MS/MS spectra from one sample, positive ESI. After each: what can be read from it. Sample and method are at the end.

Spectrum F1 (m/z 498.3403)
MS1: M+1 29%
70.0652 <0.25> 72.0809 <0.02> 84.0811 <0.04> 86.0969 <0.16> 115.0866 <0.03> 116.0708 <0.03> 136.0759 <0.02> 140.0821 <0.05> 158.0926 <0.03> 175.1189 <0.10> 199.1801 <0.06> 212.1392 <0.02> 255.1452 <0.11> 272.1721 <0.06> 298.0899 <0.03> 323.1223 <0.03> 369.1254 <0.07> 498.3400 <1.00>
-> Likely formula C23H43N7O5 ([M+H]+, ion C23H44N7O5+). Likely class: Polypeptides. Confidence 0.97. It comes off at 4.7 min. Collision energy 30.
Peak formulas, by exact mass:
  m/z 70.0652 C4H8N+
  m/z 72.0809 C4H10N+
  m/z 84.0811 C5H10N+
  m/z 86.0969 C5H12N+
  m/z 115.0866 C5H11N2O+
  m/z 116.0708 C5H10NO2+
  m/z 136.0759 C8H10NO+
  m/z 140.0821 C6H10N3O+
  m/z 158.0926 C6H12N3O2+
  m/z 175.1189 C6H15N4O2+
  m/z 199.1801 C11H23N2O+
  m/z 212.1392 C10H18N3O2+
  m/z 255.1452 C11H19N4O3+
  m/z 272.1721 C11H22N5O3+
  m/z 498.3400 C23H44N7O5+ precursor
Candidates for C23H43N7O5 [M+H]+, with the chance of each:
  6% CCC(C)C(N)C(=O)NC(C(=O)N1CCCC1C(=O)NC(CCCNC(=N)N)C(=O)O)C(C)CC (in silico)
  4% CCC(C)C(NC(=O)C(N)CC(C)C)C(=O)N1CCCC1C(=O)NC(CCCNC(=N)N)C(=O)O (in silico)
  4% CCC(C)C(N)C(=O)NC(CC(C)C)C(=O)N1CCCC1C(=O)NC(CCCNC(=N)N)C(=O)O (in silico)
  86% none of these

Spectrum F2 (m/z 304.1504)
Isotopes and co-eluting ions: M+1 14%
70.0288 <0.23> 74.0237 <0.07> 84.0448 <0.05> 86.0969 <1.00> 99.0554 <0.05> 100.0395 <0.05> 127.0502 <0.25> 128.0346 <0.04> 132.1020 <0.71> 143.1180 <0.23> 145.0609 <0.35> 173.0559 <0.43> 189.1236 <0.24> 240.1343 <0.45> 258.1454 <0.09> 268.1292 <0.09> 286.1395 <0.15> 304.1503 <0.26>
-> Likely formula C12H21N3O6 ([M+H]+, ion C12H22N3O6+). Confidence 0.99. It comes off at 4.7 min. Collision energy 30.
Peak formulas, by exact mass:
  m/z 70.0288 C3H4NO+
  m/z 74.0237 C2H4NO2+
  m/z 84.0448 C4H6NO+
  m/z 86.0969 C5H12N+
  m/z 99.0554 C4H7N2O+
  m/z 100.0395 C4H6NO2+
  m/z 127.0502 C5H7N2O2+
  m/z 128.0346 C5H6NO3+
  m/z 132.1020 C6H14NO2+
  m/z 143.1180 C7H15N2O+
  m/z 145.0609 C5H9N2O3+
  m/z 173.0559 C6H9N2O4+
  m/z 189.1236 C8H17N2O3+
  m/z 240.1343 C11H18N3O3+ (CH2O2 + H2O lost)
  m/z 258.1454 C11H20N3O4+ (CH2O2 lost)
  m/z 268.1292 C12H18N3O4+ (2 H2O lost)
  m/z 286.1395 C12H20N3O5+ (H2O lost)
  m/z 304.1503 C12H22N3O6+ precursor
Candidates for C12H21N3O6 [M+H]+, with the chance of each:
  17% Asp-Gly-Leu, CC(C)CC(NC(=O)CNC(=O)C(N)CC(=O)O)C(=O)O
  9% Asp-Gly-Ile, CCC(C)C(NC(=O)CNC(=O)C(N)CC(=O)O)C(=O)O
  74% none of these

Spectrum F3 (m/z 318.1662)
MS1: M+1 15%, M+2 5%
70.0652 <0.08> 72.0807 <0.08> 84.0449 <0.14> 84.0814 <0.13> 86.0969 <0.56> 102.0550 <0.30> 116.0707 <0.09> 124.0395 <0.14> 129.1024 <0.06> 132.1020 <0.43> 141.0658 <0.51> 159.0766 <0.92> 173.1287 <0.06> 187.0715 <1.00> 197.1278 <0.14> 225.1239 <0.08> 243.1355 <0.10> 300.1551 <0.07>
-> Likely formula C13H23N3O6 ([M+H]+, ion C13H24N3O6+). Confidence 0.96. It comes off at 4.7 min. Collision energy 30.
Peak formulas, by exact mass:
  m/z 70.0652 C4H8N+
  m/z 72.0807 C4H10N+
  m/z 84.0449 C4H6NO+
  m/z 84.0814 C5H10N+
  m/z 86.0969 C5H12N+
  m/z 102.0550 C4H8NO2+
  m/z 116.0707 C5H10NO2+
  m/z 124.0395 C6H6NO2+
  m/z 129.1024 C6H13N2O+
  m/z 132.1020 C6H14NO2+
  m/z 141.0658 C6H9N2O2+
  m/z 159.0766 C6H11N2O3+
  m/z 173.1287 C8H17N2O2+
  m/z 187.0715 C7H11N2O4+
  m/z 197.1278 C10H17N2O2+
  m/z 225.1239 C11H17N2O3+ (C2H7NO3 lost)
  m/z 300.1551 C13H22N3O5+ (H2O lost)
Candidates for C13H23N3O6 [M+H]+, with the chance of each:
  9% Glu-Gly-Ile, CCC(C)C(NC(=O)CNC(=O)C(N)CCC(=O)O)C(=O)O
  4% Glu-Gly-Leu, CC(C)CC(NC(=O)CNC(=O)C(N)CCC(=O)O)C(=O)O
  4% Gly-Glu-Ile, CCC(C)C(NC(=O)C(CCC(=O)O)NC(=O)CN)C(=O)O
  3% Gly-Glu-Leu, CC(C)CC(NC(=O)C(CCC(=O)O)NC(=O)CN)C(=O)O
  80% none of these

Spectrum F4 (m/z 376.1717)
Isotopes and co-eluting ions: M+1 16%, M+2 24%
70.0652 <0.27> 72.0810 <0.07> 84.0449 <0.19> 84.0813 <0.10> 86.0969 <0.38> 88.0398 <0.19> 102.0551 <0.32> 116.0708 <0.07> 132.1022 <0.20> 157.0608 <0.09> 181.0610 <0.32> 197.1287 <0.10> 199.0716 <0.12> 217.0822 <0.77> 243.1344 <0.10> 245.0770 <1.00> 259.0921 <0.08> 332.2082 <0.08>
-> Likely formula C15H25N3O8 ([M+H]+, ion C15H26N3O8+). Confidence 0.96. It comes off at 4.7 min. Collision energy 30.
Peak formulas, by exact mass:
  m/z 70.0652 C4H8N+
  m/z 72.0810 C4H10N+
  m/z 84.0449 C4H6NO+
  m/z 84.0813 C5H10N+
  m/z 86.0969 C5H12N+
  m/z 88.0398 C3H6NO2+
  m/z 102.0551 C4H8NO2+
  m/z 116.0708 C5H10NO2+
  m/z 132.1022 C6H14NO2+
  m/z 157.0608 C6H9N2O3+
  m/z 181.0610 C8H9N2O3+
  m/z 197.1287 C10H17N2O2+
  m/z 199.0716 C8H11N2O4+
  m/z 217.0822 C8H13N2O5+
  m/z 243.1344 C11H19N2O4+
  m/z 245.0770 C9H13N2O6+
  m/z 259.0921 C10H15N2O6+
Candidates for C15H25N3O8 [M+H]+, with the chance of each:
  10% Asp-Glu-Leu, CC(C)CC(NC(=O)C(CCC(=O)O)NC(=O)C(N)CC(=O)O)C(=O)O
  7% Asp-Glu-Ile, CCC(C)C(NC(=O)C(CCC(=O)O)NC(=O)C(N)CC(=O)O)C(=O)O
  4% Glu-Asp-Ile, CCC(C)C(NC(=O)C(CC(=O)O)NC(=O)C(N)CCC(=O)O)C(=O)O
  79% none of these

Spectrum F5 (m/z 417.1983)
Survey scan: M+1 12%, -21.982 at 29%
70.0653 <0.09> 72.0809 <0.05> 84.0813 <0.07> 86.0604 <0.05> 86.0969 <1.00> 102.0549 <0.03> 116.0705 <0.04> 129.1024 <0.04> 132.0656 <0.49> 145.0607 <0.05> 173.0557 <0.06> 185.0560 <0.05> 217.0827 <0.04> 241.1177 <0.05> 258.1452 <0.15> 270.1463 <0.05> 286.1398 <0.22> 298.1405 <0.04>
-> Likely formula C17H28N4O8 ([M+H]+, ion C17H29N4O8+). Confidence 0.96. It comes off at 4.7 min. Collision energy 30.
Peak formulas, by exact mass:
  m/z 70.0653 C4H8N+
  m/z 72.0809 C4H10N+
  m/z 84.0813 C5H10N+
  m/z 86.0604 C4H8NO+
  m/z 86.0969 C5H12N+
  m/z 132.0656 C5H10NO3+
  m/z 145.0607 C5H9N2O3+
  m/z 173.0557 C6H9N2O4+
  m/z 185.0560 C7H9N2O4+
  m/z 241.1177 C11H17N2O4+
  m/z 258.1452 C11H20N3O4+
  m/z 286.1398 C12H20N3O5+
Candidates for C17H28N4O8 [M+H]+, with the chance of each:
  7% CCC(C)C(NC(=O)C(CC(=O)O)NC(=O)CN)C(=O)N1CC(O)CC1C(=O)O (in silico)
  7% CC(C)CC(NC(=O)CNC(=O)C(N)CC(=O)O)C(=O)N1CC(O)CC1C(=O)O (in silico)
  4% CCC(C)C(NC(=O)CNC(=O)C(N)CC(=O)O)C(=O)N1CC(O)CC1C(=O)O (in silico)
  82% none of these

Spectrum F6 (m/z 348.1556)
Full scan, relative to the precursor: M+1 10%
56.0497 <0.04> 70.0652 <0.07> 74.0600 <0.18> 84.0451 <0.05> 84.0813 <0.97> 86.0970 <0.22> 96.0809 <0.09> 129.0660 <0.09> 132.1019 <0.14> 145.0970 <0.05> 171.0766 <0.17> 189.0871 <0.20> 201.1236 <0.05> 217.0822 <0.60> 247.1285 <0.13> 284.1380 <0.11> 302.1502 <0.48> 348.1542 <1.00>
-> Tentative composition C17H22N3O5+. Confidence 0.63. It comes off at 4.9 min. Collision energy 30.
Peak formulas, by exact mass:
  m/z 56.0497 C3H6N+
  m/z 70.0652 C4H8N+
  m/z 74.0600 C3H8NO+
  m/z 84.0451 C4H6NO+
  m/z 84.0813 C5H10N+
  m/z 86.0970 C5H12N+
  m/z 96.0809 C6H10N+
  m/z 129.0660 C5H9N2O2+
  m/z 132.1019 C6H14NO2+
  m/z 145.0970 C6H13N2O2+
  m/z 171.0766 C7H11N2O3+
  m/z 189.0871 C7H13N2O4+
  m/z 201.1236 C9H17N2O3+
  m/z 217.0822 C8H13N2O5+
  m/z 302.1502 C16H20N3O3+ (CH2O2 lost)
  m/z 348.1542 C17H22N3O5+ precursor

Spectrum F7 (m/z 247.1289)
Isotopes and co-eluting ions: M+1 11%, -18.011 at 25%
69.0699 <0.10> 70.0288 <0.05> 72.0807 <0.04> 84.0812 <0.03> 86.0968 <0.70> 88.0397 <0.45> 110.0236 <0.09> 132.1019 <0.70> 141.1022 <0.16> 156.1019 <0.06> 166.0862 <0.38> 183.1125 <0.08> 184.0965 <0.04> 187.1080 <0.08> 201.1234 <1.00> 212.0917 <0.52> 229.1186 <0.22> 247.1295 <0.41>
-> Likely formula C10H18N2O5 ([M+H]+, ion C10H19N2O5+). Confidence 0.91. It comes off at 4.6 min. Collision energy 30.
Peak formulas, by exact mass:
  m/z 69.0699 C5H9+
  m/z 70.0288 C3H4NO+
  m/z 86.0968 C5H12N+
  m/z 88.0397 C3H6NO2+
  m/z 110.0236 C5H4NO2+
  m/z 132.1019 C6H14NO2+
  m/z 141.1022 C7H13N2O+
  m/z 156.1019 C8H14NO2+ (C2H5NO3 lost)
  m/z 166.0862 C9H12NO2+ (CH7NO3 lost)
  m/z 183.1125 C9H15N2O2+ (CH2O2 + H2O lost)
  m/z 184.0965 C9H14NO3+ (CH5NO2 lost)
  m/z 187.1080 C8H15N2O3+ (C2H4O2 lost)
  m/z 201.1234 C9H17N2O3+ (CH2O2 lost)
  m/z 212.0917 C10H14NO4+ (H2O + NH3 lost)
  m/z 229.1186 C10H17N2O4+ (H2O lost)
  m/z 247.1295 C10H19N2O5+ precursor
Candidates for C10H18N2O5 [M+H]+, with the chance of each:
  43% beta-Aspartylleucine, CC(C)CC(NC(=O)CC(N)C(=O)O)C(=O)O
  3% Asp-Ile, CCC(C)C(NC(=O)C(N)CC(=O)O)C(=O)O
  54% none of these

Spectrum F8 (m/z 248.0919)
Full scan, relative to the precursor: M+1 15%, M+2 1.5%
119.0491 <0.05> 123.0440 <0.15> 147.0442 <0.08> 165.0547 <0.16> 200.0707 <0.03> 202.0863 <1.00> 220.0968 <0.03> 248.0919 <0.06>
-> Likely formula C13H13NO4 ([M+H]+, ion C13H14NO4+). Likely class: Carboxylic acids and derivatives. Confidence 0.92. It comes off at 5.0 min. Collision energy 30.
Peak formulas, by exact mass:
  m/z 119.0491 C8H7O+
  m/z 123.0440 C7H7O2+
  m/z 147.0442 C9H7O2+
  m/z 165.0547 C9H9O3+ (C4H5NO lost)
  m/z 202.0863 C12H12NO2+ (CH2O2 lost)
  m/z 248.0919 C13H14NO4+ precursor
Candidates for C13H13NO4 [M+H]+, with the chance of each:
  30% 2-(but-2-ynoylamino)-3-(4-hydroxyphenyl)propanoic acid, CC#CC(=O)NC(Cc1ccc(O)cc1)C(=O)O
  70% none of these

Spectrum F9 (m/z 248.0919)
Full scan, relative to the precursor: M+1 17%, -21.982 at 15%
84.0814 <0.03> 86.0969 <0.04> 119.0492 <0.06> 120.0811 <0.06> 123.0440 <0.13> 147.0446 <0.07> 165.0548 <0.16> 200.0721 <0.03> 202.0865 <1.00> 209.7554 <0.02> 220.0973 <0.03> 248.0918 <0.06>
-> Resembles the [M+H]+ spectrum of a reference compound (O=C(O)C(Cc1ccc(O)cc1)Nc1ccc(O)cc1, m/z 274.1074); the precursor differs by -C2H2. That gives C13H13NO4 ([M+H]+). The scaffold is a hypothesis. It comes off at 4.8 min. Collision energy 30.
Peak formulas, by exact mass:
  m/z 119.0492 C8H7O+
  m/z 123.0440 C7H7O2+
  m/z 147.0446 C9H7O2+
  m/z 165.0548 C9H9O3+ (C4H5NO lost)
  m/z 202.0865 C12H12NO2+ (CH2O2 lost)
  m/z 248.0918 C13H14NO4+ precursor

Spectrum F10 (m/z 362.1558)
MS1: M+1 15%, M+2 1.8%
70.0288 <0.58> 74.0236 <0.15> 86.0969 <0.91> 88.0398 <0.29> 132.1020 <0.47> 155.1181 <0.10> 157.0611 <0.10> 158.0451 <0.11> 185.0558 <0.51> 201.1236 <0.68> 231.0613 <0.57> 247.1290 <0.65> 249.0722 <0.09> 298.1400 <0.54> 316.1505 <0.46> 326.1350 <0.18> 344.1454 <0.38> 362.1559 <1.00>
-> Likely formula C14H23N3O8 ([M+H]+, ion C14H24N3O8+). Confidence 0.98. It comes off at 4.8 min. Collision energy 30.
Peak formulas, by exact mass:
  m/z 70.0288 C3H4NO+
  m/z 74.0236 C2H4NO2+
  m/z 86.0969 C5H12N+
  m/z 88.0398 C3H6NO2+
  m/z 132.1020 C6H14NO2+
  m/z 155.1181 C8H15N2O+
  m/z 157.0611 C6H9N2O3+
  m/z 158.0451 C6H8NO4+
  m/z 185.0558 C7H9N2O4+
  m/z 201.1236 C9H17N2O3+
  m/z 231.0613 C8H11N2O6+
  m/z 247.1290 C10H19N2O5+
  m/z 249.0722 C8H13N2O7+
  m/z 298.1400 C13H20N3O5+ (CH2O2 + H2O lost)
  m/z 316.1505 C13H22N3O6+ (CH2O2 lost)
  m/z 326.1350 C14H20N3O6+ (2 H2O lost)
  m/z 344.1454 C14H22N3O7+ (H2O lost)
  m/z 362.1559 C14H24N3O8+ precursor
Candidates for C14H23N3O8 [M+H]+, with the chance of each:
  12% Asp-Asp-Ile, CCC(C)C(NC(=O)C(CC(=O)O)NC(=O)C(N)CC(=O)O)C(=O)O
  11% Asp-Asp-Leu, CC(C)CC(NC(=O)C(CC(=O)O)NC(=O)C(N)CC(=O)O)C(=O)O
  77% none of these

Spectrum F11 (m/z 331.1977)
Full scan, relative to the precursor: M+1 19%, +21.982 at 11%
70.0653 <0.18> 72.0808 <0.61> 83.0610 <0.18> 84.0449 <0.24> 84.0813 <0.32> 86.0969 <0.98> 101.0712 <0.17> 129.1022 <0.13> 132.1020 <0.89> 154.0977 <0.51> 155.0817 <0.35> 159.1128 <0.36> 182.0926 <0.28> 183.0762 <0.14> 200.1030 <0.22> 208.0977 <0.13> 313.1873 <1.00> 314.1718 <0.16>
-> Likely formula C14H26N4O5 ([M+H]+, ion C14H27N4O5+). Confidence 0.99. It comes off at 4.7 min. Collision energy 30.
Peak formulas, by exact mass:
  m/z 70.0653 C4H8N+
  m/z 72.0808 C4H10N+
  m/z 83.0610 C4H7N2+
  m/z 84.0449 C4H6NO+
  m/z 84.0813 C5H10N+
  m/z 86.0969 C5H12N+
  m/z 101.0712 C4H9N2O+
  m/z 129.1022 C6H13N2O+
  m/z 132.1020 C6H14NO2+
  m/z 154.0977 C7H12N3O+
  m/z 155.0817 C7H11N2O2+
  m/z 159.1128 C7H15N2O2+
  m/z 182.0926 C8H12N3O2+
  m/z 183.0762 C8H11N2O3+
  m/z 200.1030 C8H14N3O3+
  m/z 208.0977 C11H14NO3+
  m/z 313.1873 C14H25N4O4+ (H2O lost)
  m/z 314.1718 C14H24N3O5+ (NH3 lost)
Candidates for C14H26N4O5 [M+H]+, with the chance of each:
  11% Gln-Ala-Leu, CC(C)CC(NC(=O)C(C)NC(=O)C(N)CCC(N)=O)C(=O)O
  89% none of these

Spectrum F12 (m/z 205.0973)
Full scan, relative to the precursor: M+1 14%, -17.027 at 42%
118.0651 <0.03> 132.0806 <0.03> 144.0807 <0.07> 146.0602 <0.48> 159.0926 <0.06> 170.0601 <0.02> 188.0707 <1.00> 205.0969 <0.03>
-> Tryptophan, C11H12N2O2, [M+H]+, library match (level 2). SMILES C(N)(Cc1c[nH]c2ccccc12)C(=O)O Could also be O=C(O)CNCc1c[nH]c2ccccc12. It comes off at 4.6 min. Collision energy 30.
Peak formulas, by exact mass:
  m/z 118.0651 C8H8N+ (C3H5NO2 lost)
  m/z 132.0806 C9H10N+ (C2H3NO2 lost)
  m/z 144.0807 C10H10N+ (CH3NO2 lost)
  m/z 146.0602 C9H8NO+ (C2H5NO lost)
  m/z 159.0926 C10H11N2+ (CH2O2 lost)
  m/z 170.0601 C11H8NO+ (H2O + NH3 lost)
  m/z 188.0707 C11H10NO2+ (NH3 lost)
  m/z 205.0969 C11H13N2O2+ precursor

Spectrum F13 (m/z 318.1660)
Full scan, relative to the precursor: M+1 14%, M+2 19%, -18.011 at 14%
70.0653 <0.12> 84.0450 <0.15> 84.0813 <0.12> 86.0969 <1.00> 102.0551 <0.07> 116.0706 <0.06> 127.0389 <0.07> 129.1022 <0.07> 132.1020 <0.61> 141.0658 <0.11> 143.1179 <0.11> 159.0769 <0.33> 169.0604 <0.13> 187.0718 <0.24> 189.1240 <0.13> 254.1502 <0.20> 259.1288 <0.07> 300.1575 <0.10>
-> Likely formula C13H23N3O6 ([M+H]+, ion C13H24N3O6+). Confidence 0.97. It comes off at 4.8 min. Collision energy 30.
Peak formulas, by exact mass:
  m/z 70.0653 C4H8N+
  m/z 84.0450 C4H6NO+
  m/z 84.0813 C5H10N+
  m/z 86.0969 C5H12N+
  m/z 102.0551 C4H8NO2+
  m/z 116.0706 C5H10NO2+
  m/z 127.0389 C6H7O3+
  m/z 129.1022 C6H13N2O+
  m/z 132.1020 C6H14NO2+
  m/z 141.0658 C6H9N2O2+
  m/z 143.1179 C7H15N2O+
  m/z 159.0769 C6H11N2O3+
  m/z 169.0604 C7H9N2O3+
  m/z 187.0718 C7H11N2O4+
  m/z 189.1240 C8H17N2O3+
  m/z 254.1502 C12H20N3O3+ (CH2O2 + H2O lost)
  m/z 259.1288 C11H19N2O5+ (C2H5NO lost)
Candidates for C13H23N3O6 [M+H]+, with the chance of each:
  16% Glu-Gly-Leu, CC(C)CC(NC(=O)CNC(=O)C(N)CCC(=O)O)C(=O)O
  8% Glu-Gly-Ile, CCC(C)C(NC(=O)CNC(=O)C(N)CCC(=O)O)C(=O)O
  76% none of these

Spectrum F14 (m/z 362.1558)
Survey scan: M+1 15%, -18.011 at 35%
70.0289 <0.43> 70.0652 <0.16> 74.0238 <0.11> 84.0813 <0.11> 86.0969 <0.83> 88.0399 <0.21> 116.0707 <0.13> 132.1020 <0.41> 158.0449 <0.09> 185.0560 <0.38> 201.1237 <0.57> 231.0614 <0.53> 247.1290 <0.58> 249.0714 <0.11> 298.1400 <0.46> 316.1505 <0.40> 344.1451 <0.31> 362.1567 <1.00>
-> Likely formula C14H23N3O8 ([M+H]+, ion C14H24N3O8+). Confidence 0.98. It comes off at 4.9 min. Collision energy 30.
Peak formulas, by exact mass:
  m/z 70.0289 C3H4NO+
  m/z 70.0652 C4H8N+
  m/z 74.0238 C2H4NO2+
  m/z 84.0813 C5H10N+
  m/z 86.0969 C5H12N+
  m/z 88.0399 C3H6NO2+
  m/z 116.0707 C5H10NO2+
  m/z 132.1020 C6H14NO2+
  m/z 158.0449 C6H8NO4+
  m/z 185.0560 C7H9N2O4+
  m/z 201.1237 C9H17N2O3+
  m/z 231.0614 C8H11N2O6+
  m/z 247.1290 C10H19N2O5+
  m/z 249.0714 C8H13N2O7+
  m/z 298.1400 C13H20N3O5+ (CH2O2 + H2O lost)
  m/z 316.1505 C13H22N3O6+ (CH2O2 lost)
  m/z 344.1451 C14H22N3O7+ (H2O lost)
  m/z 362.1567 C14H24N3O8+ precursor
Candidates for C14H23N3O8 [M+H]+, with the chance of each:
  12% Asp-Asp-Ile, CCC(C)C(NC(=O)C(CC(=O)O)NC(=O)C(N)CC(=O)O)C(=O)O
  11% Asp-Asp-Leu, CC(C)CC(NC(=O)C(CC(=O)O)NC(=O)C(N)CC(=O)O)C(=O)O
  77% none of these

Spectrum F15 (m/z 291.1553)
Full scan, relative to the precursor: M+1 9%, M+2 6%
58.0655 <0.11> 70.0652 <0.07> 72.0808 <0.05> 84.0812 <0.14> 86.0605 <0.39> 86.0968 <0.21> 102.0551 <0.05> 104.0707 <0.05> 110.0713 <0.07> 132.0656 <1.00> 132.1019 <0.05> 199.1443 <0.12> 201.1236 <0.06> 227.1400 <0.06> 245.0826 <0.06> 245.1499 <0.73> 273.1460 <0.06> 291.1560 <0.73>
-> Likely formula C12H22N2O6 ([M+H]+, ion C12H23N2O6+). Confidence 0.99. It comes off at 4.7 min. Collision energy 30.
Peak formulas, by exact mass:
  m/z 58.0655 C3H8N+
  m/z 70.0652 C4H8N+
  m/z 72.0808 C4H10N+
  m/z 84.0812 C5H10N+
  m/z 86.0605 C4H8NO+
  m/z 86.0968 C5H12N+
  m/z 102.0551 C4H8NO2+
  m/z 104.0707 C4H10NO2+
  m/z 132.0656 C5H10NO3+
  m/z 132.1019 C6H14NO2+
  m/z 199.1443 C10H19N2O2+ (C2H4O4 lost)
  m/z 201.1236 C9H17N2O3+ (C3H6O3 lost)
  m/z 227.1400 C11H19N2O3+ (CH2O2 + H2O lost)
  m/z 245.1499 C11H21N2O4+ (CH2O2 lost)
  m/z 291.1560 C12H23N2O6+ precursor

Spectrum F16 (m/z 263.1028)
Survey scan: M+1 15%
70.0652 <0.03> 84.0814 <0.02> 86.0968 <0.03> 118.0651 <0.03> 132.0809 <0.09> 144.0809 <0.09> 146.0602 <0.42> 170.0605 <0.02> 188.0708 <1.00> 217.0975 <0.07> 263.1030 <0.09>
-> Likely formula C13H14N2O4 ([M+H]+, ion C13H15N2O4+). Likely class: Indoles and derivatives. Confidence 1.00. It comes off at 4.7 min. Collision energy 30.
Peak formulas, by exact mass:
  m/z 132.0809 C9H10N+
  m/z 144.0809 C10H10N+
  m/z 146.0602 C9H8NO+
  m/z 188.0708 C11H10NO2+ (C2H5NO2 lost)
  m/z 217.0975 C12H13N2O2+ (CH2O2 lost)
  m/z 263.1030 C13H15N2O4+ precursor
Candidates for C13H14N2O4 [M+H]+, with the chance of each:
  30% Konbamidin, O=C(O)CNC(Cc1c[nH]c2ccccc12)C(=O)O
  70% none of these

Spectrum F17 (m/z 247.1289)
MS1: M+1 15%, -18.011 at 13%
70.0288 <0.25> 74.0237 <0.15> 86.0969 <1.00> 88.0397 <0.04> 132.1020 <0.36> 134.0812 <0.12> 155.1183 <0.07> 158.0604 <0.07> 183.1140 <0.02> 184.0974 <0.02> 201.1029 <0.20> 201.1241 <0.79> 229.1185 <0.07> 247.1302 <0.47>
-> Likely formula C10H18N2O5 ([M+H]+, ion C10H19N2O5+). Confidence 0.98. It comes off at 4.7 min. Collision energy 30.
Peak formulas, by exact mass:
  m/z 70.0288 C3H4NO+
  m/z 74.0237 C2H4NO2+
  m/z 86.0969 C5H12N+
  m/z 132.1020 C6H14NO2+
  m/z 134.0812 C5H12NO3+
  m/z 155.1183 C8H15N2O+ (C2H4O4 lost)
  m/z 158.0604 C10H8NO+ (H11NO4 lost)
  m/z 201.1241 C9H17N2O3+ (CH2O2 lost)
  m/z 229.1185 C10H17N2O4+ (H2O lost)
  m/z 247.1302 C10H19N2O5+ precursor
Candidates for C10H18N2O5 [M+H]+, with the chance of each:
  43% beta-Aspartylleucine, CC(C)CC(NC(=O)CC(N)C(=O)O)C(=O)O
  3% Asp-Ile, CCC(C)C(NC(=O)C(N)CC(=O)O)C(=O)O
  54% none of these

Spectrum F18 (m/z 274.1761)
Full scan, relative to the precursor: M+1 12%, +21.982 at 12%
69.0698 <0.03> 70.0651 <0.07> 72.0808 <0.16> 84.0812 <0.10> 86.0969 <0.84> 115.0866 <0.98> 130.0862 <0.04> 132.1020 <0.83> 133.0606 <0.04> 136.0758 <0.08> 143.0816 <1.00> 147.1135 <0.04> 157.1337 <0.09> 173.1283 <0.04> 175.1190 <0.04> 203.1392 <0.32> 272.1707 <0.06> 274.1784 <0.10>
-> Likely formula C12H23N3O4 ([M+H]+, ion C12H24N3O4+). Confidence 0.99. It comes off at 4.7 min. Collision energy 30.
Peak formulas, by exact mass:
  m/z 70.0651 C4H8N+
  m/z 72.0808 C4H10N+
  m/z 84.0812 C5H10N+
  m/z 86.0969 C5H12N+
  m/z 115.0866 C5H11N2O+
  m/z 130.0862 C6H12NO2+
  m/z 132.1020 C6H14NO2+
  m/z 133.0606 C4H9N2O3+
  m/z 136.0758 C8H10NO+
  m/z 143.0816 C6H11N2O2+
  m/z 147.1135 C6H15N2O2+
  m/z 157.1337 C8H17N2O+
  m/z 173.1283 C8H17N2O2+
  m/z 203.1392 C9H19N2O3+ (C3H5NO lost)
  m/z 274.1784 C12H24N3O4+ precursor
Candidates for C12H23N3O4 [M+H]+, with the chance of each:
  19% Ala-Ala-Leu, CC(C)CC(NC(=O)C(C)NC(=O)C(C)N)C(=O)O
  14% Ala-Ala-Ile, CCC(C)C(NC(=O)C(C)NC(=O)C(C)N)C(=O)O
  67% none of these

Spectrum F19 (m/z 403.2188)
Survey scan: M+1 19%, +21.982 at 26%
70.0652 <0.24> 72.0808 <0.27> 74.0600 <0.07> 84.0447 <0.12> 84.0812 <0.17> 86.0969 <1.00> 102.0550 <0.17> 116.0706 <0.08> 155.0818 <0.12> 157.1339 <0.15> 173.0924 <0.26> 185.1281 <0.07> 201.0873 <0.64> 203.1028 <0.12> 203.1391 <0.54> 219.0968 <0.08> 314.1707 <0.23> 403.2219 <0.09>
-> Likely formula C17H30N4O7 ([M+H]+, ion C17H31N4O7+). Confidence 0.94. It comes off at 4.7 min. Collision energy 30.
Peak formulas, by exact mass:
  m/z 70.0652 C4H8N+
  m/z 72.0808 C4H10N+
  m/z 74.0600 C3H8NO+
  m/z 84.0447 C4H6NO+
  m/z 84.0812 C5H10N+
  m/z 86.0969 C5H12N+
  m/z 102.0550 C4H8NO2+
  m/z 116.0706 C5H10NO2+
  m/z 155.0818 C7H11N2O2+
  m/z 157.1339 C8H17N2O+
  m/z 173.0924 C7H13N2O3+
  m/z 185.1281 C9H17N2O2+
  m/z 201.0873 C8H13N2O4+
  m/z 203.1028 C8H15N2O4+
  m/z 203.1391 C9H19N2O3+
  m/z 219.0968 C8H15N2O5+
  m/z 314.1707 C14H24N3O5+ (C3H7NO2 lost)
  m/z 403.2219 C17H31N4O7+ precursor

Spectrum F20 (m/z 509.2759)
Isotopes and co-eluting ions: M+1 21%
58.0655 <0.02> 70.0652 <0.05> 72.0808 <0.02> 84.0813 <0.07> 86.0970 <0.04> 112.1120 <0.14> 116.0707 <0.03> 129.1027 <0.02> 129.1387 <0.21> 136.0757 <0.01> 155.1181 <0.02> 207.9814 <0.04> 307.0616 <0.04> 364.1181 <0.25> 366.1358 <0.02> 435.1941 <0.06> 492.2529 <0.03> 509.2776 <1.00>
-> Likely formula C28H36N4O5 ([M+H]+, ion C28H37N4O5+). Confidence 0.95. It comes off at 4.7 min. Collision energy 30.
Peak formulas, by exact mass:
  m/z 58.0655 C3H8N+
  m/z 70.0652 C4H8N+
  m/z 72.0808 C4H10N+
  m/z 84.0813 C5H10N+
  m/z 86.0970 C5H12N+
  m/z 112.1120 C7H14N+
  m/z 116.0707 C5H10NO2+
  m/z 129.1027 C6H13N2O+
  m/z 129.1387 C7H17N2+
  m/z 136.0757 C8H10NO+
  m/z 155.1181 C8H15N2O+
  m/z 364.1181 C21H18NO5+
  m/z 509.2776 C28H37N4O5+ precursor

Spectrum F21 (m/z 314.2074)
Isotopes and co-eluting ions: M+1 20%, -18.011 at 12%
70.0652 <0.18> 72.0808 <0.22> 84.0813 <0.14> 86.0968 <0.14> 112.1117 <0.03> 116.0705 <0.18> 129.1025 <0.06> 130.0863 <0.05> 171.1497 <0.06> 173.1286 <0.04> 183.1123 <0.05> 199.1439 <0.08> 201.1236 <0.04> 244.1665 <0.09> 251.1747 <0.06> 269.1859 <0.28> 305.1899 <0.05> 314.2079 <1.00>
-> Ion formula C15H28N3O4+; adduct and structure open. Another ion of the same compound would help confirm this. Confidence 0.98. It comes off at 4.8 min. Collision energy 30.
Peak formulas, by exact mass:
  m/z 70.0652 C4H8N+
  m/z 72.0808 C4H10N+
  m/z 84.0813 C5H10N+
  m/z 86.0968 C5H12N+
  m/z 112.1117 C7H14N+
  m/z 116.0705 C5H10NO2+
  m/z 129.1025 C6H13N2O+
  m/z 130.0863 C6H12NO2+
  m/z 171.1497 C9H19N2O+
  m/z 173.1286 C8H17N2O2+
  m/z 183.1123 C9H15N2O2+
  m/z 199.1439 C10H19N2O2+
  m/z 201.1236 C9H17N2O3+
  m/z 244.1665 C11H22N3O3+ (C4H6O lost)
  m/z 251.1747 C14H23N2O2+ (CH5NO2 lost)
  m/z 269.1859 C14H25N2O3+ (CH3NO lost)
  m/z 314.2079 C15H28N3O4+ precursor

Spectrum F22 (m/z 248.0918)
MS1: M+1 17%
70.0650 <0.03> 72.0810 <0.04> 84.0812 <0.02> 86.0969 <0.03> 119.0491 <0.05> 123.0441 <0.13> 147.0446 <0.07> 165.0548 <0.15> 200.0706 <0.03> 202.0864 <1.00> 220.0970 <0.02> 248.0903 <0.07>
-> Likely formula C13H13NO4 ([M+H]+, ion C13H14NO4+). Confidence 0.85. It comes off at 4.9 min. Collision energy 30.
Peak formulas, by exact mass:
  m/z 119.0491 C8H7O+
  m/z 123.0441 C7H7O2+
  m/z 147.0446 C9H7O2+
  m/z 165.0548 C9H9O3+ (C4H5NO lost)
  m/z 202.0864 C12H12NO2+ (CH2O2 lost)
  m/z 248.0903 C13H14NO4+ precursor
Candidates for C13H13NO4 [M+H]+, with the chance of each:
  40% 2-(but-2-ynoylamino)-3-(4-hydroxyphenyl)propanoic acid, CC#CC(=O)NC(Cc1ccc(O)cc1)C(=O)O
  60% none of these

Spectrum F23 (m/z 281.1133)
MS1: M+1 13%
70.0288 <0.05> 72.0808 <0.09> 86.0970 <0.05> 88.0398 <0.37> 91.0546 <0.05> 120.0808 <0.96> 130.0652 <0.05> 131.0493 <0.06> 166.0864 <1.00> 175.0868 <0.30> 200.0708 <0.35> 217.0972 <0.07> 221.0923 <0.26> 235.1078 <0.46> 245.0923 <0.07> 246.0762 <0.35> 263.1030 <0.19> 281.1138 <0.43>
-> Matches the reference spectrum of Asp-Phe. Formula C13H16N2O5, ion [M+H]+, structure NC(CC(=O)O)C(=O)NC(Cc1ccccc1)C(=O)O. It comes off at 4.9 min. Collision energy 30.
Peak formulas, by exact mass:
  m/z 70.0288 C3H4NO+
  m/z 88.0398 C3H6NO2+
  m/z 91.0546 C7H7+ benzyl/tropylium
  m/z 120.0808 C8H10N+ phenylalanine immonium
  m/z 130.0652 C9H8N+
  m/z 131.0493 C9H7O+
  m/z 166.0864 C9H12NO2+
  m/z 175.0868 C10H11N2O+
  m/z 200.0708 C12H10NO2+ (CH7NO3 lost)
  m/z 217.0972 C12H13N2O2+ (CH2O2 + H2O lost)
  m/z 221.0923 C11H13N2O3+ (C2H4O2 lost)
  m/z 235.1078 C12H15N2O3+ (CH2O2 lost)
  m/z 245.0923 C13H13N2O3+ (2 H2O lost)
  m/z 246.0762 C13H12NO4+ (H2O + NH3 lost)
  m/z 263.1030 C13H15N2O4+ (H2O lost)
  m/z 281.1138 C13H17N2O5+ precursor

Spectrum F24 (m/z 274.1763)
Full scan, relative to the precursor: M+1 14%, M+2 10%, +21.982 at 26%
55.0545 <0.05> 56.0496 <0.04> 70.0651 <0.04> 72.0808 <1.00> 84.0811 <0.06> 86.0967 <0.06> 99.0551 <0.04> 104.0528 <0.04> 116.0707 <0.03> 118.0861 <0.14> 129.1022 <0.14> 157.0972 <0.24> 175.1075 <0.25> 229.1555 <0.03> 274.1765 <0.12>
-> Likely formula C12H23N3O4 ([M+H]+, ion C12H24N3O4+). Confidence 0.97. It comes off at 4.9 min. Collision energy 30.
Peak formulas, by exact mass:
  m/z 55.0545 C4H7+
  m/z 70.0651 C4H8N+
  m/z 72.0808 C4H10N+
  m/z 84.0811 C5H10N+
  m/z 86.0967 C5H12N+
  m/z 118.0861 C5H12NO2+
  m/z 129.1022 C6H13N2O+
  m/z 157.0972 C7H13N2O2+
  m/z 175.1075 C7H15N2O3+ (C5H9NO lost)
  m/z 274.1765 C12H24N3O4+ precursor
Candidates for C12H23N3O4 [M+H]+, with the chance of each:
  39% Val-Gly-Val, CC(C)C(N)C(=O)NCC(=O)NC(C(=O)O)C(C)C
  4% Gly-Val-Val, CC(C)C(NC(=O)C(NC(=O)CN)C(C)C)C(=O)O
  57% none of these

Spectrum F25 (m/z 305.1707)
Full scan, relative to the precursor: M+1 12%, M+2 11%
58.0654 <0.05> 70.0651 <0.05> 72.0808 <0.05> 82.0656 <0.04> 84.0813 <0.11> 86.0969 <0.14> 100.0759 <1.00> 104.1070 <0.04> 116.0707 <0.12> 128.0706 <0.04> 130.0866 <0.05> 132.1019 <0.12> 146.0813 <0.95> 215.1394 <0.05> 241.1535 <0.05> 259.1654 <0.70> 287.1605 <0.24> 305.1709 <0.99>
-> Likely formula C13H24N2O6 ([M+H]+, ion C13H25N2O6+). Likely class: Carboxylic acids and derivatives. Confidence 0.99. It comes off at 5.0 min. Collision energy 30.
Peak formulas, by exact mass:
  m/z 58.0654 C3H8N+
  m/z 70.0651 C4H8N+
  m/z 72.0808 C4H10N+
  m/z 84.0813 C5H10N+
  m/z 86.0969 C5H12N+
  m/z 100.0759 C5H10NO+
  m/z 104.1070 C5H14NO+
  m/z 116.0707 C5H10NO2+
  m/z 128.0706 C6H10NO2+
  m/z 130.0866 C6H12NO2+
  m/z 132.1019 C6H14NO2+
  m/z 146.0813 C6H12NO3+
  m/z 215.1394 C10H19N2O3+ (C3H6O3 lost)
  m/z 259.1654 C12H23N2O4+ (CH2O2 lost)
  m/z 287.1605 C13H23N2O5+ (H2O lost)
  m/z 305.1709 C13H25N2O6+ precursor
Candidates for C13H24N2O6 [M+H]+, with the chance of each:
  5% CCC(C)C(NC(=O)C(NC(C)C(=O)O)C(C)O)C(=O)O (in silico)
  5% CCC(C)C(NC(=O)C(C)NC(C(=O)O)C(C)O)C(=O)O (in silico)
  90% none of these

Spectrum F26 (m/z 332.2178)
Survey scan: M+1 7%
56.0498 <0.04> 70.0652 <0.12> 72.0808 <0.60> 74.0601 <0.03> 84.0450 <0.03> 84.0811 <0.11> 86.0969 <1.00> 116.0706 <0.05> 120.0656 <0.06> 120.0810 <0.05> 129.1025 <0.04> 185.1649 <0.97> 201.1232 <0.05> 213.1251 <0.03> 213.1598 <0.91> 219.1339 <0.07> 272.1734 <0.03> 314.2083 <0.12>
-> Likely formula C15H29N3O5 ([M+H]+, ion C15H30N3O5+). Confidence 0.97. It comes off at 4.6 min. Collision energy 30.
Peak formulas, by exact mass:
  m/z 70.0652 C4H8N+
  m/z 72.0808 C4H10N+
  m/z 84.0811 C5H10N+
  m/z 86.0969 C5H12N+
  m/z 116.0706 C5H10NO2+
  m/z 120.0656 C4H10NO3+
  m/z 120.0810 C8H10N+
  m/z 129.1025 C6H13N2O+
  m/z 185.1649 C10H21N2O+
  m/z 201.1232 C9H17N2O3+
  m/z 213.1598 C11H21N2O2+
  m/z 219.1339 C9H19N2O4+
  m/z 314.2083 C15H28N3O4+ (H2O lost)
Candidates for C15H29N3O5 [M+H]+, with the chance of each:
  9% Leu-Val-Thr, CC(C)CC(N)C(=O)NC(C(=O)NC(C(=O)O)C(C)O)C(C)C
  3% Ile-Val-Thr, CCC(C)C(N)C(=O)NC(C(=O)NC(C(=O)O)C(C)O)C(C)C
  88% none of these

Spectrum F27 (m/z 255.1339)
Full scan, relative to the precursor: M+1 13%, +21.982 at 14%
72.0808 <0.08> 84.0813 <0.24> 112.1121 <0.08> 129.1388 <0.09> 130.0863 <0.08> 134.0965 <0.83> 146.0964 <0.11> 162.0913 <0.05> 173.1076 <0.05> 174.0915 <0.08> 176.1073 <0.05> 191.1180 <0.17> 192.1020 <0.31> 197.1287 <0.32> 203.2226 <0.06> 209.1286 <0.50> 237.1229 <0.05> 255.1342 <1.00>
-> Likely formula C12H18N2O4 ([M+H]+, ion C12H19N2O4+). Confidence 0.98. It comes off at 4.6 min. Collision energy 30.
Peak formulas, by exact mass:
  m/z 72.0808 C4H10N+
  m/z 84.0813 C5H10N+
  m/z 112.1121 C7H14N+
  m/z 130.0863 C6H12NO2+
  m/z 134.0965 C9H12N+
  m/z 146.0964 C10H12N+
  m/z 162.0913 C10H12NO+ (C2H7NO3 lost)
  m/z 173.1076 C11H13N2+ (CH6O4 lost)
  m/z 174.0915 C11H12NO+ (CH7NO3 lost)
  m/z 176.1073 C11H14NO+ (CH5NO3 lost)
  m/z 191.1180 C11H15N2O+ (CH2O2 + H2O lost)
  m/z 192.1020 C11H14NO2+ (CH5NO2 lost)
  m/z 197.1287 C10H17N2O2+ (C2H2O2 lost)
  m/z 209.1286 C11H17N2O2+ (CH2O2 lost)
  m/z 237.1229 C12H17N2O3+ (H2O lost)
  m/z 255.1342 C12H19N2O4+ precursor
Candidates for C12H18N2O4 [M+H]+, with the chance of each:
  9% pyrraline, NC(CCCCn1c(C=O)ccc1CO)C(=O)O
  5% NC(CCCCn1cccc1C(=O)CO)C(=O)O (in silico)
  86% none of these

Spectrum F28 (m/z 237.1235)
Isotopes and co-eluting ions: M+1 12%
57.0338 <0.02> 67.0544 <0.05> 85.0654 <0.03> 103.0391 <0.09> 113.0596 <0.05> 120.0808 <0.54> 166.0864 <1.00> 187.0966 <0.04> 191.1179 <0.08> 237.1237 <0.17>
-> Likely formula C12H16N2O3 ([M+H]+, ion C12H17N2O3+). Likely class: Carboxylic acids and derivatives. Confidence 0.98. It comes off at 4.8 min. Collision energy 30.
Peak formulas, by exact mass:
  m/z 67.0544 C5H7+
  m/z 103.0391 C4H7O3+
  m/z 113.0596 C6H9O2+
  m/z 120.0808 C8H10N+
  m/z 166.0864 C9H12NO2+ (C3H5NO lost)
  m/z 191.1179 C11H15N2O+ (CH2O2 lost)
  m/z 237.1237 C12H17N2O3+ precursor
Candidates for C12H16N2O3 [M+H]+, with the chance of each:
  30% Ala-phe, CC(N)C(=O)NC(Cc1ccccc1)C(=O)O
  70% none of these

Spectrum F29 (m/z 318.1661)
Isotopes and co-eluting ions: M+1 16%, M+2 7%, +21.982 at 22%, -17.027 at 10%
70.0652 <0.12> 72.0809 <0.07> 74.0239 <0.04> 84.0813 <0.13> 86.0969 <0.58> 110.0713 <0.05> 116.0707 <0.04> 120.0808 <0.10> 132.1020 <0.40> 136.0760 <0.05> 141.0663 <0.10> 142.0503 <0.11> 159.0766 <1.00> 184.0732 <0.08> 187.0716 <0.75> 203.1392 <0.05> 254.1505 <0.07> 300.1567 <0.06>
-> Likely formula C13H23N3O6 ([M+H]+, ion C13H24N3O6+). Confidence 0.96. It comes off at 5.0 min. Collision energy 30.
Peak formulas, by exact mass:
  m/z 70.0652 C4H8N+
  m/z 72.0809 C4H10N+
  m/z 74.0239 C2H4NO2+
  m/z 84.0813 C5H10N+
  m/z 86.0969 C5H12N+
  m/z 110.0713 C5H8N3+
  m/z 116.0707 C5H10NO2+
  m/z 120.0808 C8H10N+
  m/z 132.1020 C6H14NO2+
  m/z 136.0760 C8H10NO+
  m/z 141.0663 C6H9N2O2+
  m/z 142.0503 C6H8NO3+
  m/z 159.0766 C6H11N2O3+
  m/z 187.0716 C7H11N2O4+
  m/z 203.1392 C9H19N2O3+
  m/z 254.1505 C12H20N3O3+ (CH2O2 + H2O lost)
Candidates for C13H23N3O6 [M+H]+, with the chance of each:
  18% Asp-Ala-Leu, CC(C)CC(NC(=O)C(C)NC(=O)C(N)CC(=O)O)C(=O)O
  11% Asp-Ala-Ile, CCC(C)C(NC(=O)C(C)NC(=O)C(N)CC(=O)O)C(=O)O
  71% none of these

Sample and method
Mass spectrometer: Thermo Q Exactive Orbitrap
Run type: pooled QC
Sample: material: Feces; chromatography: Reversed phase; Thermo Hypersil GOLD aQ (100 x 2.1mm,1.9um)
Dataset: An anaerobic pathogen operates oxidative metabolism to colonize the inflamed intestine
